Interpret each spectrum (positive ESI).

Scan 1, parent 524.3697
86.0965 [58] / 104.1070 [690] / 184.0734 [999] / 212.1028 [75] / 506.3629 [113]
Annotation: lysophosphatidylcholine; LPC 18:0; C26H54NO7P; [M+H]+. The spectrum gives chain length, not branching or attachment site. It comes off at 11.8 min.
Peak formulas, by exact mass: 86.0965 C5H12N+; 104.1070 C5H14NO+; 184.0734 C5H15NO4P+

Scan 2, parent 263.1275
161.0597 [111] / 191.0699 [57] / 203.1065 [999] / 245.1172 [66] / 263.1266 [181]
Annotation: The ion is C15H19O4+. It comes off at 11.8 min.
Peak formulas, by exact mass: 161.0597 C10H9O2+; 191.0699 C11H11O3+; 203.1065 C13H15O2+; 245.1172 C15H17O3+; 263.1266 precursor

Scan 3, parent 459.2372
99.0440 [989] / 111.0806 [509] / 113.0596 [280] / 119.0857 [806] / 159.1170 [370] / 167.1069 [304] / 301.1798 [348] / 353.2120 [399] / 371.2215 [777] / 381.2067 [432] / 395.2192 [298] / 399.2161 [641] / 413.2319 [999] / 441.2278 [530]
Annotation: The ion is C26H35O7+. It comes off at 11.8 min.
Peak formulas, by exact mass: 99.0440 C5H7O2+; 111.0806 C7H11O+; 113.0596 C6H9O2+; 119.0857 C9H11+; 159.1170 C12H15+; 167.1069 C10H15O2+; 301.1798 C19H25O3+; 353.2120 C23H29O3+; 371.2215 C23H31O4+; 381.2067 C24H29O4+; 399.2161 C24H31O5+; 413.2319 C25H33O5+; 441.2278 C26H33O6+

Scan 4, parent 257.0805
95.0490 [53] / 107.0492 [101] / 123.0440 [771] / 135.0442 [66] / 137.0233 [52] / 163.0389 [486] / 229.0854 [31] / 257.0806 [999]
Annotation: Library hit: Dihydrodaidzein; C15H12O4; [M+H]+; O=C1c2ccc(O)cc2OCC1c1ccc(O)cc1. Stereochemistry is not determined. Class: Phenylpropanoids and polyketides > Isoflavonoids. It comes off at 11.8 min.
Peak formulas, by exact mass: 95.0490 C6H7O+ from *c1ccc(O)cc1; 107.0492 C7H7O+; 123.0440 C7H7O2+; 135.0442 C8H7O2+; 137.0233 C7H5O3+; 163.0389 C9H7O3+ from *C1COc2cc(O)ccc2C1=O; 229.0854 C14H13O3+; 257.0806 precursor

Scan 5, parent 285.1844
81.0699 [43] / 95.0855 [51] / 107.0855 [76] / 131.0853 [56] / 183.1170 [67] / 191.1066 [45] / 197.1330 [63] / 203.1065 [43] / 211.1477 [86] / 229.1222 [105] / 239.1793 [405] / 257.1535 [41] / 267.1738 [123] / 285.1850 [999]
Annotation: The ion is C19H25O2+. It comes off at 11.9 min.
Peak formulas, by exact mass: 81.0699 C6H9+; 95.0855 C7H11+; 107.0855 C8H11+; 131.0853 C10H11+; 183.1170 C14H15+; 191.1066 C12H15O2+; 197.1330 C15H17+; 203.1065 C13H15O2+; 211.1477 C16H19+; 229.1222 C15H17O2+; 239.1793 C18H23+; 257.1535 C17H21O2+; 267.1738 C19H23O+; 285.1850 precursor

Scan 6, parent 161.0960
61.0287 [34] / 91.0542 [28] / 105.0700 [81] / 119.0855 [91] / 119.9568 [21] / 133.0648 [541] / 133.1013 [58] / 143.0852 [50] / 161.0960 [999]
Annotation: The ion is C11H13O+. It comes off at 11.9 min.
Peak formulas, by exact mass: 91.0542 C7H7+; 105.0700 C8H9+; 119.0855 C9H11+; 133.0648 C9H9O+; 133.1013 C10H13+; 143.0852 C11H11+; 161.0960 precursor

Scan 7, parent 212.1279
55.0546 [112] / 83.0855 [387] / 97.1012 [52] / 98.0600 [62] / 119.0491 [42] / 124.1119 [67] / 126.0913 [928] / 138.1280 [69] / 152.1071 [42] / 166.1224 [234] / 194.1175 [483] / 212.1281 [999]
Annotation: C11H18NO3+; most likely C11H17NO3 as [M+H]+. No structure assigned. It comes off at 11.9 min.
Peak formulas, by exact mass: 55.0546 C4H7+; 83.0855 C6H11+; 97.1012 C7H13+; 98.0600 C5H8NO+; 119.0491 C8H7O+; 124.1119 C8H14N+; 126.0913 C7H12NO+; 138.1280 C9H16N+; 152.1071 C9H14NO+; 166.1224 C10H16NO+; 194.1175 C11H16NO2+; 212.1281 precursor

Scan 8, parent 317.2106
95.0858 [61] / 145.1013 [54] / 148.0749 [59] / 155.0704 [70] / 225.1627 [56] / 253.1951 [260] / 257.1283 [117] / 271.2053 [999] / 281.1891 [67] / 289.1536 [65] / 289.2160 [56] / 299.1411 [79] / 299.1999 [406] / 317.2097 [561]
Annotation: C20H29O3+; most likely C20H28O3 as [M+H]+. No structure assigned. It comes off at 11.9 min.
Candidates for C20H28O3 [M+H]+, with the chance of each: CC12CC34CCC5C6(C)CCCC5(COC6=O)C3C(CC1C4)O2 18%; C=C1CC23CCC1CC2C1(C)CCCC2(C)C(=O)OC(C21)C3O 3%; C=C1CC23CC1CCC2C1(C)CCCC2(C)C(=O)OC(C21)C3O 3%; not listed 76%
Peak formulas, by exact mass: 95.0858 C7H11+; 145.1013 C11H13+; 155.0704 C8H11O3+; 253.1951 C19H25+; 271.2053 C19H27O+; 281.1891 C20H25O+; 289.2160 C19H29O2+; 299.1999 C20H27O2+; 317.2097 precursor

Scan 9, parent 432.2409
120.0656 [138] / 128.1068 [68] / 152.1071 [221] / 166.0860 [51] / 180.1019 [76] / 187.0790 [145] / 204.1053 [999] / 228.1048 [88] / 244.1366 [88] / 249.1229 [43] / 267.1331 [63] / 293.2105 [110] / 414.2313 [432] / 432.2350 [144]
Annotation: C21H38NO6S+; most likely C21H37NO6S as [M+H]+. No structure assigned. It comes off at 11.9 min.
Peak formulas, by exact mass: 120.0656 C4H10NO3+; 128.1068 C7H14NO+; 152.1071 C9H14NO+; 166.0860 C9H12NO2+; 180.1019 C10H14NO2+; 187.0790 C9H15O2S+; 204.1053 C9H18NO2S+; 228.1048 C11H18NO2S+; 244.1366 C12H22NO2S+; 293.2105 C18H29O3+; 414.2313 C21H36NO5S+

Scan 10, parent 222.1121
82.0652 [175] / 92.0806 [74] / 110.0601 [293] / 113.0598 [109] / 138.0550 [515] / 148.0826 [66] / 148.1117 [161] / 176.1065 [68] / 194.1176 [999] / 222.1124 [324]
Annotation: C12H16NO3+; most likely C12H15NO3 as [M+H]+. No structure assigned. It comes off at 11.9 min.
Candidates for C12H15NO3 [M+H]+, with the chance of each: CCC(C)C1C(=O)OCc2ccc(C=O)n21 42%; Cc1ccc(C=O)n1C1C(=O)OC(C)C1C (in silico) 3%; not listed 55%
Peak formulas, by exact mass: 82.0652 C5H8N+; 110.0601 C6H8NO+; 113.0598 C6H9O2+; 138.0550 C7H8NO2+; 148.1117 C10H14N+; 176.1065 C11H14NO+; 194.1176 C11H16NO2+; 222.1124 precursor

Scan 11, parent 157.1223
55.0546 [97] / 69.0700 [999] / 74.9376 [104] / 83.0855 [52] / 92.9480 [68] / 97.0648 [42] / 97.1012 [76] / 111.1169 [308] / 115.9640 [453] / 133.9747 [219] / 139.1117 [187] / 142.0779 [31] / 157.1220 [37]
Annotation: C9H17O2+; most likely C9H16O2 as [M+H]+. No structure assigned. Likely class: Lactones. It comes off at 11.9 min.
Candidates for C9H16O2 [M+H]+, with the chance of each: Delta-nonalactone, CCCCC1CCCC(=O)O1 5%; 5-butan-2-yl-3-methyloxolan-2-one, CCC(C)C1CC(C)C(=O)O1 4%; 3-methyl-6-propyloxan-2-one, CCCC1CCC(C)C(=O)O1 4%; 7-ethyl-3-methyloxepan-2-one, CCC1CCCC(C)C(=O)O1 4%; not listed 83%
Peak formulas, by exact mass: 55.0546 C4H7+; 69.0700 C5H9+; 83.0855 C6H11+; 97.0648 C6H9O+; 97.1012 C7H13+; 111.1169 C8H15+; 139.1117 C9H15O+; 157.1220 precursor

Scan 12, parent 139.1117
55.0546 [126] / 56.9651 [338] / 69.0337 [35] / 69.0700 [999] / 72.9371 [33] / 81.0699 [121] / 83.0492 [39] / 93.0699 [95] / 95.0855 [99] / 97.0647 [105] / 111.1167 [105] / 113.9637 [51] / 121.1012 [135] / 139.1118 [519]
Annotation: The ion is C9H15O+. Co-elutes with scan 11, which gives this ion as a fragment: possibly formed in the source. It comes off at 11.9 min.
Peak formulas, by exact mass: 55.0546 C4H7+; 69.0700 C5H9+; 81.0699 C6H9+; 93.0699 C7H9+; 95.0855 C7H11+; 97.0647 C6H9O+; 111.1167 C8H15+; 121.1012 C9H13+; 139.1118 precursor

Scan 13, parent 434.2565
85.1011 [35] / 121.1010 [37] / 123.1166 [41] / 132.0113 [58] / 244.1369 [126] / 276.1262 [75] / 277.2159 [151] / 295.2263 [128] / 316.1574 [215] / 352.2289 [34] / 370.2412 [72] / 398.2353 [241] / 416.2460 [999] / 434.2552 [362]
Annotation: C21H40NO6S+; most likely C21H39NO6S as [M+H]+. No structure assigned. It comes off at 11.9 min.
Peak formulas, by exact mass: 123.1166 C9H15+; 132.0113 C4H6NO2S+; 244.1369 C12H22NO2S+; 276.1262 C12H22NO4S+; 277.2159 C18H29O2+; 295.2263 C18H31O3+; 316.1574 C15H26NO4S+; 370.2412 C20H36NO3S+; 398.2353 C21H36NO4S+; 416.2460 C21H38NO5S+; 434.2552 precursor

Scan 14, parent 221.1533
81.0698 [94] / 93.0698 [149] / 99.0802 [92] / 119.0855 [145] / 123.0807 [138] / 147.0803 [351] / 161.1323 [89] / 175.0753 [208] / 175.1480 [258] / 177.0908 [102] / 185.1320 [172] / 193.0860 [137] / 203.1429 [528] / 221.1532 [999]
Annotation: The ion is C14H21O2+. It comes off at 11.9 min.
Peak formulas, by exact mass: 81.0698 C6H9+; 93.0698 C7H9+; 99.0802 C6H11O+; 119.0855 C9H11+; 123.0807 C8H11O+; 147.0803 C10H11O+; 161.1323 C12H17+; 175.1480 C13H19+; 177.0908 C11H13O2+; 185.1320 C14H17+; 203.1429 C14H19O+; 221.1532 precursor

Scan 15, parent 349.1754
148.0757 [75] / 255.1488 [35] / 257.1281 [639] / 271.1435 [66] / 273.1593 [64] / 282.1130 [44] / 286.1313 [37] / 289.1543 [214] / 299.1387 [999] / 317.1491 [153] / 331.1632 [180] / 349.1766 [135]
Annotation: C18H25N2O5+; most likely C18H24N2O5 as [M+H]+. No structure assigned. It comes off at 11.9 min.
Peak formulas, by exact mass: 148.0757 C9H10NO+; 257.1281 C15H17N2O2+; 271.1435 C16H19N2O2+; 273.1593 C16H21N2O2+; 282.1130 C17H16NO3+; 289.1543 C16H21N2O3+; 299.1387 C17H19N2O3+; 317.1491 C17H21N2O4+; 349.1766 precursor

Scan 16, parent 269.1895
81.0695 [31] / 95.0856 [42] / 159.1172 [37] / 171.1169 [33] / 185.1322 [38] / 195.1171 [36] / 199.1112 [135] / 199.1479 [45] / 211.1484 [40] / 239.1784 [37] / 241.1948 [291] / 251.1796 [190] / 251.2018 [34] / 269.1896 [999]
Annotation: The ion is C19H25O+. It comes off at 12.0 min.
Peak formulas, by exact mass: 81.0695 C6H9+; 95.0856 C7H11+; 159.1172 C12H15+; 171.1169 C13H15+; 185.1322 C14H17+; 195.1171 C15H15+; 199.1112 C14H15O+; 199.1479 C15H19+; 211.1484 C16H19+; 239.1784 C18H23+; 241.1948 C18H25+; 251.1796 C19H23+; 269.1896 precursor

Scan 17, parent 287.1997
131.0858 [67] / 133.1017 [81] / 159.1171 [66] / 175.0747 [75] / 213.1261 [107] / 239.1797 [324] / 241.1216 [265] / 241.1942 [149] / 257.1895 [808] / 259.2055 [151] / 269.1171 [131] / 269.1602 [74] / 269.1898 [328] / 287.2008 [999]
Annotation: The ion is C19H27O2+. It comes off at 12.0 min.
Peak formulas, by exact mass: 131.0858 C10H11+; 133.1017 C10H13+; 159.1171 C12H15+; 175.0747 C11H11O2+; 239.1797 C18H23+; 241.1942 C18H25+; 257.1895 C18H25O+; 259.2055 C18H27O+; 269.1898 C19H25O+; 287.2008 precursor

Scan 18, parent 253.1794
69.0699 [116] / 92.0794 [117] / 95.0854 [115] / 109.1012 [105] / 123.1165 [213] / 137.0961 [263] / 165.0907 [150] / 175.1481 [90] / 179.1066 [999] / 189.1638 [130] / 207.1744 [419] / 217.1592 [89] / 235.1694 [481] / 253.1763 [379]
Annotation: C15H25O3+; most likely C15H24O3 as [M+H]+. No structure assigned. It comes off at 12.0 min.
Peak formulas, by exact mass: 69.0699 C5H9+; 95.0854 C7H11+; 109.1012 C8H13+; 123.1165 C9H15+; 137.0961 C9H13O+; 165.0907 C10H13O2+; 175.1481 C13H19+; 179.1066 C11H15O2+; 189.1638 C14H21+; 207.1744 C14H23O+; 217.1592 C15H21O+; 235.1694 C15H23O2+

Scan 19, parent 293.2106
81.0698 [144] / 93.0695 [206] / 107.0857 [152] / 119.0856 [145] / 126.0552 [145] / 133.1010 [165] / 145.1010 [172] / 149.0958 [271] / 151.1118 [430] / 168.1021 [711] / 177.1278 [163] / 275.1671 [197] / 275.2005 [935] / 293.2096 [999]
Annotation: The ion is C18H29O3+. It comes off at 12.0 min.
Peak formulas, by exact mass: 81.0698 C6H9+; 93.0695 C7H9+; 107.0857 C8H11+; 119.0856 C9H11+; 133.1010 C10H13+; 145.1010 C11H13+; 149.0958 C10H13O+; 151.1118 C10H15O+; 177.1278 C12H17O+; 275.2005 C18H27O2+; 293.2096 precursor

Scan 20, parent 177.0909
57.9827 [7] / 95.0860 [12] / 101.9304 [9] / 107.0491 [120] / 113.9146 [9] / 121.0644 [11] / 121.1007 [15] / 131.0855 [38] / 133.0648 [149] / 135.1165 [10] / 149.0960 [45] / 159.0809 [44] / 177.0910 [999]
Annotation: The ion is C11H13O2+. It comes off at 12.0 min.
Peak formulas, by exact mass: 95.0860 C7H11+; 107.0491 C7H7O+; 121.0644 C8H9O+; 121.1007 C9H13+; 131.0855 C10H11+; 133.0648 C9H9O+; 149.0960 C10H13O+; 159.0809 C11H11O+; 177.0910 precursor

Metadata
Source: Homo sapiens
Preparation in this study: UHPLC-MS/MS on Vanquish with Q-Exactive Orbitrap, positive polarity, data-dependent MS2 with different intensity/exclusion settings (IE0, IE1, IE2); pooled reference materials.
Sample metadata: material: stool; method: LC-MS/MS positive, data-dependent MS2 setting IE0; treatment: vegan diet; extract: wet
Data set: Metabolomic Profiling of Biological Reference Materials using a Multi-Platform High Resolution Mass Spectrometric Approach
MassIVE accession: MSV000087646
